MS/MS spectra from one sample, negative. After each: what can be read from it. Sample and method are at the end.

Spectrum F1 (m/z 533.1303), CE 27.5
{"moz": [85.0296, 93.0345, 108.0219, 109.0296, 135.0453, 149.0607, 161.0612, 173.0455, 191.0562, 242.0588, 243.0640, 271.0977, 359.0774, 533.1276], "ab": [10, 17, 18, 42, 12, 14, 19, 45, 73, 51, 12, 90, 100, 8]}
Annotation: C25H25O13-; most likely C25H26O13 as [M-H]-. No structure assigned. Confidence 0.99.
Fragment ions: m/z 533.1276 C25H25O13- (precursor); m/z 359.0774 C18H15O8- (loss of C7H10O5); m/z 271.0977 C16H15O4-; m/z 242.0588 C14H10O4-•; m/z 191.0562 C7H11O6-; m/z 173.0455 C7H9O5-; m/z 161.0612 C10H9O2-; m/z 149.0607 C9H9O2-; m/z 135.0453 C8H7O2-; m/z 109.0296 C6H5O2-; m/z 108.0219 C6H4O2-•; m/z 93.0345 C6H5O-; m/z 85.0296 C4H5O2-

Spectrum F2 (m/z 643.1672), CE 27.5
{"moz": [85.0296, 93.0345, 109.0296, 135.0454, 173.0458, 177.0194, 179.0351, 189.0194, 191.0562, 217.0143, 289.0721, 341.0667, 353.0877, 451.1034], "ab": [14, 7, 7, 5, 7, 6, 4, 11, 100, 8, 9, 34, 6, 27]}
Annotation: The ion is C31H31O15-. Confidence 0.99.
Fragment ions: m/z 451.1034 C24H19O9- (loss of C7H12O6); m/z 353.0877 C16H17O9-; m/z 341.0667 C18H13O7-; m/z 289.0721 C15H13O6-; m/z 191.0562 C7H11O6-; m/z 179.0351 C9H7O4-; m/z 177.0194 C9H5O4-; m/z 173.0458 C7H9O5-; m/z 135.0454 C8H7O2-; m/z 109.0296 C6H5O2-; m/z 93.0345 C6H5O-; m/z 85.0296 C4H5O2-

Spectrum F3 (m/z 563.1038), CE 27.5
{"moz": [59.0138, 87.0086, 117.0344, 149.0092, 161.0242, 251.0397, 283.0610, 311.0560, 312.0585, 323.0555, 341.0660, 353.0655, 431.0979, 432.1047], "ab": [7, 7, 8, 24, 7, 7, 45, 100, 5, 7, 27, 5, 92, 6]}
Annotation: C25H23O15-; most likely C25H24O15 as [M-H]-. No structure assigned. Confidence 0.99.
Fragment ions: m/z 431.0979 C21H19O10- (loss of C4H4O5); m/z 311.0560 C17H11O6-; m/z 283.0610 C16H11O5-; m/z 161.0242 C9H5O3-; m/z 149.0092 C4H5O6-; m/z 117.0344 C8H5O-; m/z 87.0086 C3H3O3-; m/z 59.0138 C2H3O2-

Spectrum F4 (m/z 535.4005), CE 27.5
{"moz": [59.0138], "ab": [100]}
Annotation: The ion is C32H55O6-. Confidence 0.95.
Fragment ions: m/z 59.0138 C2H3O2-

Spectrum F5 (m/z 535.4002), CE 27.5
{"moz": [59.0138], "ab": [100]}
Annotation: The ion is C32H55O6-. Confidence 0.95.
Fragment ions: m/z 59.0138 C2H3O2-

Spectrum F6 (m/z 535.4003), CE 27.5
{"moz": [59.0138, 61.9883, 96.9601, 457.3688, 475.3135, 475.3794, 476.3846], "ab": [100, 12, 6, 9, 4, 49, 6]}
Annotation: The ion is C32H55O6-. Confidence 0.95.
Fragment ions: m/z 475.3794 C30H51O4- (loss of C2H4O2); m/z 457.3688 C30H49O3- (loss of C2H6O3); m/z 59.0138 C2H3O2-

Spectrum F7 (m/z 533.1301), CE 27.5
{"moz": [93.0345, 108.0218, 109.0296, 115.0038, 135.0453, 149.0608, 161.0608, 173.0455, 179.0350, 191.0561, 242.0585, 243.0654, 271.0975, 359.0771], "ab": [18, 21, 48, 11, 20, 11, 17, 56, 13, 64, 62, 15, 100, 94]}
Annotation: C25H25O13-; most likely C25H26O13 as [M-H]-. No structure assigned. Confidence 0.98.
Fragment ions: m/z 359.0771 C18H15O8- (loss of C7H10O5); m/z 271.0975 C16H15O4-; m/z 242.0585 C14H10O4-•; m/z 191.0561 C7H11O6-; m/z 179.0350 C9H7O4-; m/z 173.0455 C7H9O5-; m/z 161.0608 C10H9O2-; m/z 149.0608 C9H9O2-; m/z 135.0453 C8H7O2-; m/z 115.0038 C4H3O4-; m/z 109.0296 C6H5O2-; m/z 108.0218 C6H4O2-•; m/z 93.0345 C6H5O-

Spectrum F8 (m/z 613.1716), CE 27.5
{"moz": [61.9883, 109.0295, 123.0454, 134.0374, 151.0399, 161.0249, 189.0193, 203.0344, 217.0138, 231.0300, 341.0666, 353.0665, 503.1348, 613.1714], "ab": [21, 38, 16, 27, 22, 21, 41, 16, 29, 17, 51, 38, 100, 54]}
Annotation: The ion is C34H29O11-. Confidence 0.99.
Fragment ions: m/z 613.1714 C34H29O11- (precursor); m/z 503.1348 C28H23O9- (loss of C6H6O2); m/z 353.0665 C19H13O7-; m/z 341.0666 C18H13O7-; m/z 231.0300 C12H7O5-; m/z 203.0344 C11H7O4-; m/z 161.0249 C9H5O3-; m/z 151.0399 C8H7O3-; m/z 134.0374 C8H6O2-•; m/z 123.0454 C7H7O2-; m/z 109.0295 C6H5O2-

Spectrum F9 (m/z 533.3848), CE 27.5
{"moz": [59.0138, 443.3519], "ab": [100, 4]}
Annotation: The ion is C32H53O6-. Confidence 0.99.
Fragment ions: m/z 59.0138 C2H3O2-

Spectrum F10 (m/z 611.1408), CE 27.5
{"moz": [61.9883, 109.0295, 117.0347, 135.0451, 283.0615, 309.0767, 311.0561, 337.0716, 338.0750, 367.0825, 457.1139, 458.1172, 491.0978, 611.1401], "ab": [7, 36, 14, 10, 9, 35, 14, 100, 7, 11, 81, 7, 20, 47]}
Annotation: C30H27O14-; most likely C30H28O14 as [M-H]-. No structure assigned. Confidence 0.99.
Fragment ions: m/z 611.1401 C30H27O14- (precursor); m/z 491.0978 C26H19O10- (loss of C4H8O4); m/z 457.1139 C23H21O10- (loss of C7H6O4); m/z 367.0825 C20H15O7-; m/z 337.0716 C19H13O6-; m/z 311.0561 C17H11O6-; m/z 309.0767 C18H13O5-; m/z 283.0615 C16H11O5-; m/z 135.0451 C8H7O2-; m/z 117.0347 C8H5O-; m/z 109.0295 C6H5O2-

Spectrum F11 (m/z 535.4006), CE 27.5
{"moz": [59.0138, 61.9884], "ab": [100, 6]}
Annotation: The ion is C32H55O6-. Confidence 0.95.
Fragment ions: m/z 59.0138 C2H3O2-

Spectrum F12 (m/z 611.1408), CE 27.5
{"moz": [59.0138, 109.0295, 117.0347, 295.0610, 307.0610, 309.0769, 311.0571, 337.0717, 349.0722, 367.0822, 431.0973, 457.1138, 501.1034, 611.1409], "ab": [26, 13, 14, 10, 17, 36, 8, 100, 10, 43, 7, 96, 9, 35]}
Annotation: C30H27O14-; most likely C30H28O14 as [M-H]-. No structure assigned. Confidence 0.99.
Fragment ions: m/z 611.1409 C30H27O14- (precursor); m/z 501.1034 C24H21O12- (loss of C6H6O2); m/z 457.1138 C23H21O10- (loss of C7H6O4); m/z 367.0822 C20H15O7-; m/z 349.0722 C20H13O6-; m/z 337.0717 C19H13O6-; m/z 311.0571 C17H11O6-; m/z 309.0769 C18H13O5-; m/z 307.0610 C18H11O5-; m/z 295.0610 C17H11O5-; m/z 117.0347 C8H5O-; m/z 109.0295 C6H5O2-; m/z 59.0138 C2H3O2-

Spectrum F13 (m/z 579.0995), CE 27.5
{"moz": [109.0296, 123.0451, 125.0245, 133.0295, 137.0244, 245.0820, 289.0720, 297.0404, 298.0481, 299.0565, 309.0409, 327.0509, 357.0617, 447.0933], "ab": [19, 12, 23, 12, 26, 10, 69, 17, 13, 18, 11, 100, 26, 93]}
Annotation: C25H23O16-; most likely C25H24O16 as [M-H]-. No structure assigned. Confidence 0.97.
Fragment ions: m/z 447.0933 C21H19O11- (loss of C4H4O5); m/z 357.0617 C18H13O8-; m/z 327.0509 C17H11O7-; m/z 309.0409 C17H9O6-; m/z 299.0565 C16H11O6-; m/z 298.0481 C16H10O6-•; m/z 297.0404 C16H9O6-; m/z 289.0720 C15H13O6-; m/z 245.0820 C14H13O4-; m/z 137.0244 C7H5O3-; m/z 133.0295 C8H5O2-; m/z 125.0245 C6H5O3-; m/z 123.0451 C7H7O2-; m/z 109.0296 C6H5O2-

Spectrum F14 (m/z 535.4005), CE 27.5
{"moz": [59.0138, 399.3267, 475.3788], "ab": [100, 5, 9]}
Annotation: The ion is C32H55O6-. Confidence 0.95.
Fragment ions: m/z 475.3788 C30H51O4- (loss of C2H4O2); m/z 399.3267 C27H43O2- (loss of C5H12O4); m/z 59.0138 C2H3O2-

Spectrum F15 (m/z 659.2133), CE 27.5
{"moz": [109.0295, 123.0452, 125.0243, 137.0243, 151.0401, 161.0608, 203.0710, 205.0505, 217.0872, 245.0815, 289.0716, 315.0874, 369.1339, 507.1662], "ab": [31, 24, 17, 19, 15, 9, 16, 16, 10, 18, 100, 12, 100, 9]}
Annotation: The ion is C36H35O12-. Confidence 0.95.
Fragment ions: m/z 507.1662 C28H27O9- (loss of C8H8O3); m/z 369.1339 C21H21O6-; m/z 315.0874 C17H15O6-; m/z 289.0716 C15H13O6-; m/z 245.0815 C14H13O4-; m/z 217.0872 C13H13O3-; m/z 205.0505 C11H9O4-; m/z 203.0710 C12H11O3-; m/z 161.0608 C10H9O2-; m/z 151.0401 C8H7O3-; m/z 137.0243 C7H5O3-; m/z 125.0243 C6H5O3-; m/z 123.0452 C7H7O2-; m/z 109.0295 C6H5O2-

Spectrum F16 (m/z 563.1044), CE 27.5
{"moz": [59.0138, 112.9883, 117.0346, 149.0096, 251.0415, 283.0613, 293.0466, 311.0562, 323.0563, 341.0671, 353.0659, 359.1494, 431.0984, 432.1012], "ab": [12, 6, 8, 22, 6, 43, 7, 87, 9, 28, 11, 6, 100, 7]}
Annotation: C25H23O15-; most likely C25H24O15 as [M-H]-. No structure assigned. Confidence 0.99.
Fragment ions: m/z 431.0984 C21H19O10- (loss of C4H4O5); m/z 341.0671 C18H13O7-; m/z 323.0563 C18H11O6-; m/z 311.0562 C17H11O6-; m/z 293.0466 C17H9O5-; m/z 283.0613 C16H11O5-; m/z 251.0415 C8H11O9-; m/z 149.0096 C4H5O6-; m/z 117.0346 C8H5O-; m/z 112.9883 C4HO4-; m/z 59.0138 C2H3O2-

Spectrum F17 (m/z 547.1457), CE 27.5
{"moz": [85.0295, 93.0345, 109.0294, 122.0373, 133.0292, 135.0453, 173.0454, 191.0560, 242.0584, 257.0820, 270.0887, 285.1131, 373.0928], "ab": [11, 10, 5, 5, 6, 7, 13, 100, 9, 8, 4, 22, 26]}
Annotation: C26H27O13-; most likely C26H28O13 as [M-H]-. No structure assigned. Confidence 0.99.
Fragment ions: m/z 373.0928 C19H17O8- (loss of C7H10O5); m/z 285.1131 C17H17O4-; m/z 257.0820 C15H13O4-; m/z 191.0560 C7H11O6-; m/z 173.0454 C7H9O5-; m/z 135.0453 C8H7O2-; m/z 133.0292 C8H5O2-; m/z 109.0294 C6H5O2-; m/z 93.0345 C6H5O-; m/z 85.0295 C4H5O2-

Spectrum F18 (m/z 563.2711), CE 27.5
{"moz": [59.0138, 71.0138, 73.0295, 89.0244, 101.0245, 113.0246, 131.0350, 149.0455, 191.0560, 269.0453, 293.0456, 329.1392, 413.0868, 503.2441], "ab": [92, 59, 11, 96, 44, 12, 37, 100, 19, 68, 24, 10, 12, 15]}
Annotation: The ion is C26H43O13-. Confidence 0.99.
Fragment ions: m/z 293.0456 C17H9O5-; m/z 269.0453 C15H9O5-; m/z 191.0560 C7H11O6-; m/z 149.0455 C5H9O5-; m/z 131.0350 C5H7O4-; m/z 113.0246 C5H5O3-; m/z 101.0245 C4H5O3-; m/z 89.0244 C3H5O3-; m/z 73.0295 C3H5O2-; m/z 71.0138 C3H3O2-; m/z 59.0138 C2H3O2-

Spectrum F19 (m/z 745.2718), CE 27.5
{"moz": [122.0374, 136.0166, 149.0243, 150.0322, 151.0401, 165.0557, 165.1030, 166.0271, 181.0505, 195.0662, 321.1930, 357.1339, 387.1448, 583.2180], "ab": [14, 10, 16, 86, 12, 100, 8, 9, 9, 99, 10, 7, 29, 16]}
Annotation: C37H45O16-; most likely C37H46O16 as [M-H]-. No structure assigned. Likely class: Lignan glycosides. Confidence 0.99.
Fragment ions: m/z 583.2180 C31H35O11- (loss of C6H10O5); m/z 387.1448 C21H23O7-; m/z 357.1339 C20H21O6-; m/z 321.1930 C15H29O7-; m/z 195.0662 C10H11O4-; m/z 181.0505 C9H9O4-; m/z 165.0557 C9H9O3-; m/z 151.0401 C8H7O3-; m/z 150.0322 C8H6O3-•; m/z 149.0243 C8H5O3-; m/z 136.0166 C7H4O3-•; m/z 122.0374 C7H6O2-•

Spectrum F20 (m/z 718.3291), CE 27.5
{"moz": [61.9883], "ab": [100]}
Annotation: Not annotated.

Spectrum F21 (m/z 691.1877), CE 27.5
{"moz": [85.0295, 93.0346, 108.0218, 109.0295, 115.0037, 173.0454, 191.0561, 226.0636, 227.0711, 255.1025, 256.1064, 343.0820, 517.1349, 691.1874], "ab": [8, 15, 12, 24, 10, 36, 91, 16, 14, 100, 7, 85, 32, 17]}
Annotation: C32H35O17-; most likely C32H36O17 as [M-H]-. No structure assigned. Confidence 0.97.
Fragment ions: m/z 691.1874 C32H35O17- (precursor); m/z 517.1349 C25H25O12- (loss of C7H10O5); m/z 343.0820 C18H15O7-; m/z 255.1025 C16H15O3-; m/z 227.0711 C14H11O3-; m/z 226.0636 C14H10O3-•; m/z 191.0561 C7H11O6-; m/z 173.0454 C7H9O5-; m/z 115.0037 C4H3O4-; m/z 109.0295 C6H5O2-; m/z 108.0218 C6H4O2-•; m/z 93.0346 C6H5O-; m/z 85.0295 C4H5O2-

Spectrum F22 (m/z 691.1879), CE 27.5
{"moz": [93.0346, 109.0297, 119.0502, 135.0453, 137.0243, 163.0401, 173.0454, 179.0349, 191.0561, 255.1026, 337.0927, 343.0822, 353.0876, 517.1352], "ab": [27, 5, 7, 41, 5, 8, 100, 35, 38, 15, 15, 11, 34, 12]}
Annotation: C32H35O17-; most likely C32H36O17 as [M-H]-. No structure assigned. Likely class: Organooxygen compounds. Confidence 0.97.
Fragment ions: m/z 517.1352 C25H25O12- (loss of C7H10O5); m/z 353.0876 C16H17O9-; m/z 343.0822 C18H15O7-; m/z 337.0927 C16H17O8-; m/z 255.1026 C16H15O3-; m/z 191.0561 C7H11O6-; m/z 179.0349 C9H7O4-; m/z 173.0454 C7H9O5-; m/z 163.0401 C9H7O3-; m/z 137.0243 C7H5O3-; m/z 135.0453 C8H7O2-; m/z 119.0502 C8H7O-; m/z 109.0297 C6H5O2-; m/z 93.0346 C6H5O-

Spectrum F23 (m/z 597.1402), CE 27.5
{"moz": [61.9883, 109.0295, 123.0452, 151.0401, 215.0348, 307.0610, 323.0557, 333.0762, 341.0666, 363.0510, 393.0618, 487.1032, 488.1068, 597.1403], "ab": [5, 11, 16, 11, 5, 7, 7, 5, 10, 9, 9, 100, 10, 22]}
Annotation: C33H25O11-; most likely C33H26O11 as [M-H]-. No structure assigned. Confidence 0.95.
Fragment ions: m/z 597.1403 C33H25O11- (precursor); m/z 487.1032 C27H19O9- (loss of C6H6O2); m/z 393.0618 C21H13O8-; m/z 363.0510 C20H11O7-; m/z 341.0666 C18H13O7-; m/z 323.0557 C18H11O6-; m/z 307.0610 C18H11O5-; m/z 215.0348 C12H7O4-; m/z 151.0401 C8H7O3-; m/z 123.0452 C7H7O2-; m/z 109.0295 C6H5O2-

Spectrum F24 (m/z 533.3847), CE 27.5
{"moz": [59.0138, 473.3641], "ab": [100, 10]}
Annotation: The ion is C32H53O6-. Confidence 0.99.
Fragment ions: m/z 473.3641 C30H49O4- (loss of C2H4O2); m/z 59.0138 C2H3O2-

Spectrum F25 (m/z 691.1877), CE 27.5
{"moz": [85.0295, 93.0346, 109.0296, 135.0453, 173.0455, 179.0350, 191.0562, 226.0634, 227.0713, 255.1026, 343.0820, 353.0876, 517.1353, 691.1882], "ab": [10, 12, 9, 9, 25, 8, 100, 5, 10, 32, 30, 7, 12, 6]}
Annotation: C32H35O17-; most likely C32H36O17 as [M-H]-. No structure assigned. Likely class: Organooxygen compounds. Confidence 0.89.
Fragment ions: m/z 691.1882 C32H35O17- (precursor); m/z 517.1353 C25H25O12- (loss of C7H10O5); m/z 353.0876 C16H17O9-; m/z 343.0820 C18H15O7-; m/z 255.1026 C16H15O3-; m/z 227.0713 C14H11O3-; m/z 191.0562 C7H11O6-; m/z 179.0350 C9H7O4-; m/z 173.0455 C7H9O5-; m/z 135.0453 C8H7O2-; m/z 109.0296 C6H5O2-; m/z 93.0346 C6H5O-; m/z 85.0295 C4H5O2-

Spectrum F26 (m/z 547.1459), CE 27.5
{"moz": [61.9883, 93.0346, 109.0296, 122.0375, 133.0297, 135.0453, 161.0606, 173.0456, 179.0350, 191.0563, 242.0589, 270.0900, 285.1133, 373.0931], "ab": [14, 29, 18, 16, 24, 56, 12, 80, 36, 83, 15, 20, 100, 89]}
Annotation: The ion is C26H27O13-. Likely class: Organooxygen compounds. Confidence 0.99.
Fragment ions: m/z 373.0931 C19H17O8- (loss of C7H10O5); m/z 285.1133 C17H17O4-; m/z 270.0900 C16H14O4-•; m/z 242.0589 C14H10O4-•; m/z 191.0563 C7H11O6-; m/z 179.0350 C9H7O4-; m/z 173.0456 C7H9O5-; m/z 161.0606 C10H9O2-; m/z 135.0453 C8H7O2-; m/z 133.0297 C8H5O2-; m/z 122.0375 C7H6O2-•; m/z 109.0296 C6H5O2-; m/z 93.0346 C6H5O-

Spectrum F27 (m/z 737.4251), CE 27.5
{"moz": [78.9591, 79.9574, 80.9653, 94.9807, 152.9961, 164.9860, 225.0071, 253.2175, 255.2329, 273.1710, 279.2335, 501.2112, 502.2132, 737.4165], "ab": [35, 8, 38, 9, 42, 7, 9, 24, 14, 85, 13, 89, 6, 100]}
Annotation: No confident match or formula.

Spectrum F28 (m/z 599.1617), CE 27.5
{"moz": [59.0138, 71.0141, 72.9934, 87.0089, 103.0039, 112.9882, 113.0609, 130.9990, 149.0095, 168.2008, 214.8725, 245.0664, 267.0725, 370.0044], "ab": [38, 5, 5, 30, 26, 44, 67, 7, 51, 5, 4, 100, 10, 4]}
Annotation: The ion is C26H31O16-. Confidence 0.93.
Fragment ions: m/z 267.0725 C9H15O9-; m/z 245.0664 C10H13O7-; m/z 149.0095 C4H5O6-; m/z 130.9990 C4H3O5-; m/z 113.0609 C6H9O2-; m/z 112.9882 C4HO4-; m/z 103.0039 C3H3O4-; m/z 87.0089 C3H3O3-; m/z 72.9934 C2HO3-; m/z 71.0141 C3H3O2-; m/z 59.0138 C2H3O2-

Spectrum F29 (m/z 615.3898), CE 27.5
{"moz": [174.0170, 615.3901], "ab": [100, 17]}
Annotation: Unknown.

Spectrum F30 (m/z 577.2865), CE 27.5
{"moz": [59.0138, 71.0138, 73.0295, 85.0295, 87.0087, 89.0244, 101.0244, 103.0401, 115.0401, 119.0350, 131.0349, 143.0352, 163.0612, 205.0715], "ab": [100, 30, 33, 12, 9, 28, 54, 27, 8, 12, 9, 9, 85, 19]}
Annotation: Best ion formula, uncertain: C27H45O13-. Confidence 0.81.
Fragment ions: m/z 205.0715 C8H13O6-; m/z 163.0612 C6H11O5-; m/z 143.0352 C6H7O4-; m/z 131.0349 C5H7O4-; m/z 119.0350 C4H7O4-; m/z 115.0401 C5H7O3-; m/z 103.0401 C4H7O3-; m/z 101.0244 C4H5O3-; m/z 89.0244 C3H5O3-; m/z 87.0087 C3H3O3-; m/z 85.0295 C4H5O2-; m/z 73.0295 C3H5O2-; m/z 71.0138 C3H3O2-; m/z 59.0138 C2H3O2-

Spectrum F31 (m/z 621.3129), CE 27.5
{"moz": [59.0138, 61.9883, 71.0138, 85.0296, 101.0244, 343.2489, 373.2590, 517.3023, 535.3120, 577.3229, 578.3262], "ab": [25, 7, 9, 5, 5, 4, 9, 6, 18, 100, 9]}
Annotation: The ion is C29H49O14-. Likely class: Prenol lipids. Confidence 0.96.
Fragment ions: m/z 577.3229 C28H49O12- (loss of CO2); m/z 535.3120 C26H47O11- (loss of C3H2O3); m/z 517.3023 C26H45O10- (loss of C3H4O4); m/z 373.2590 C20H37O6-; m/z 343.2489 C19H35O5-; m/z 101.0244 C4H5O3-; m/z 85.0296 C4H5O2-; m/z 71.0138 C3H3O2-; m/z 59.0138 C2H3O2-

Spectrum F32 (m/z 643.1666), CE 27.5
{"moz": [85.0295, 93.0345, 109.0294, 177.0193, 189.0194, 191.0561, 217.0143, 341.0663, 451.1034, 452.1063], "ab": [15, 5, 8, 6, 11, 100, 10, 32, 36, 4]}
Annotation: The ion is C31H31O15-. Confidence 0.99.
Fragment ions: m/z 451.1034 C24H19O9- (loss of C7H12O6); m/z 341.0663 C18H13O7-; m/z 191.0561 C7H11O6-; m/z 177.0193 C9H5O4-; m/z 109.0294 C6H5O2-; m/z 93.0345 C6H5O-; m/z 85.0295 C4H5O2-

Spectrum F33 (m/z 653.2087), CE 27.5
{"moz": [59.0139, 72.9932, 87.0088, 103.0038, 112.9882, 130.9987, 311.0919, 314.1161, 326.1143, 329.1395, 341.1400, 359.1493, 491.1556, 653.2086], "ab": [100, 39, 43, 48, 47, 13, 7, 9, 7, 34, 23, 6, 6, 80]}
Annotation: C30H37O16-; most likely C30H38O16 as [M-H]-. No structure assigned. Confidence 0.94.
Fragment ions: m/z 653.2086 C30H37O16- (precursor); m/z 491.1556 C24H27O11- (loss of C6H10O5); m/z 341.1400 C20H21O5-; m/z 329.1395 C19H21O5-; m/z 130.9987 C4H3O5-; m/z 112.9882 C4HO4-; m/z 103.0038 C3H3O4-; m/z 87.0088 C3H3O3-; m/z 72.9932 C2HO3-; m/z 59.0139 C2H3O2-

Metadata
Source given for the study: Tamarindus indica
Acquired on: Q Exactive
Data set: Reference metabolome of Tamarindus indica, several tissues, redundant spectra removed
